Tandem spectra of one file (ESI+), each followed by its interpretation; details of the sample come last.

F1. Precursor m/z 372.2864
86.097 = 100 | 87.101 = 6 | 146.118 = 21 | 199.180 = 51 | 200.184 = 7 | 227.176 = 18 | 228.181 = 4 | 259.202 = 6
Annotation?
C19H38N3O4+; most likely C19H37N3O4 as [M+H]+. No structure assigned. Estimated probability 0.99. RT 3.2 min.
Peak formulas, by exact mass: m/z 86.097 C5H12N+ | m/z 146.118 C7H16NO2+ | m/z 199.180 C11H23N2O+ | m/z 227.176 C12H23N2O2+ | m/z 259.202 C13H27N2O3+

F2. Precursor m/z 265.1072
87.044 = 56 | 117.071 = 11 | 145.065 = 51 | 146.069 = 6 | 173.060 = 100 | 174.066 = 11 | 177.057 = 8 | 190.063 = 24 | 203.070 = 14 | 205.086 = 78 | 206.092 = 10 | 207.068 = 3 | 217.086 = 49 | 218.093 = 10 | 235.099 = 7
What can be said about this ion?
Ion formula C14H17O5+; adduct and structure open. Estimated probability 1.00. RT 3.3 min.
Peak formulas, by exact mass: m/z 87.044 C4H7O2+ | m/z 145.065 C10H9O+ | m/z 173.060 C11H9O2+ (loss of C3H8O3) | m/z 190.063 C11H10O3+• | m/z 203.070 C12H11O3+ (loss of C2H6O2) | m/z 205.086 C12H13O3+ (loss of C2H4O2) | m/z 217.086 C13H13O3+ (loss of CH4O2)

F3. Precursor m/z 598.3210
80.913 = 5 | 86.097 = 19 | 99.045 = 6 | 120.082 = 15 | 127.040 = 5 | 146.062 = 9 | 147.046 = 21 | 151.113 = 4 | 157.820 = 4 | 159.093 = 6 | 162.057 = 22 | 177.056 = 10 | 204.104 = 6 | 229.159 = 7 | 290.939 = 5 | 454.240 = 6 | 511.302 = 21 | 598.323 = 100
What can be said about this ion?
Unassigned. RT 3.4 min.

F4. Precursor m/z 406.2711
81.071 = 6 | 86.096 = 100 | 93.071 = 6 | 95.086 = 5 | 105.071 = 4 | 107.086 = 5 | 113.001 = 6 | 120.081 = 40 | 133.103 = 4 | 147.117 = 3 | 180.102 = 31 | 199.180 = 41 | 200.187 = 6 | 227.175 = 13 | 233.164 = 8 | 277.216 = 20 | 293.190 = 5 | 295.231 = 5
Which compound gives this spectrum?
C22H36N3O4+; most likely C22H35N3O4 as [M+H]+. No structure assigned. Estimated probability 0.95. RT 3.4 min.
Peak formulas, by exact mass: m/z 81.071 C6H9+ | m/z 86.096 C5H12N+ | m/z 93.071 C7H9+ | m/z 95.086 C7H11+ | m/z 105.071 C8H9+ | m/z 107.086 C8H11+ | m/z 120.081 C8H10N+ | m/z 180.102 C10H14NO2+ | m/z 199.180 C11H23N2O+ | m/z 227.175 C12H23N2O2+ | m/z 233.164 C14H21N2O+ | m/z 277.216 C18H29O2+ | m/z 293.190 C21H25O+
Ranked candidates for C22H35N3O4 [M+H]+: COC(=O)C(Cc1ccccc1)NC(=O)C(CC(C)C)NC(=O)C(N)CC(C)C (in silico) 0.19 | other 0.81

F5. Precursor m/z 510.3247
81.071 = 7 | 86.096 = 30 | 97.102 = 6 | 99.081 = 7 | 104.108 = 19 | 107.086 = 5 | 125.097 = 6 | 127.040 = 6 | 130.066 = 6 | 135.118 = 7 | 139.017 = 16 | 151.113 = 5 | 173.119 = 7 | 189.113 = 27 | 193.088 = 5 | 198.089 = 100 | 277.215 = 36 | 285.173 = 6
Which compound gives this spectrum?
Ion formula C22H49NNaO10+; adduct and structure open. Another ion of the same compound would help confirm this. Estimated probability 0.94. RT 3.5 min.
Peak formulas, by exact mass: m/z 81.071 C6H9+ | m/z 86.096 C5H12N+ | m/z 97.102 C7H13+ | m/z 99.081 C6H11O+ | m/z 107.086 C8H11+ | m/z 127.040 C6H7O3+ | m/z 130.066 C9H8N+ | m/z 135.118 C10H15+ | m/z 189.113 C9H17O4+

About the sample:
Sample origin: Zea mays
Acquired on: Q-Exactive
Preparation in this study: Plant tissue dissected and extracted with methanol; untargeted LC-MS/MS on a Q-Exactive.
Extract: methanol
Material: corn plant tissue
Treatment: untreated control
Project: Corn-Bacillus Interaction V
Accession: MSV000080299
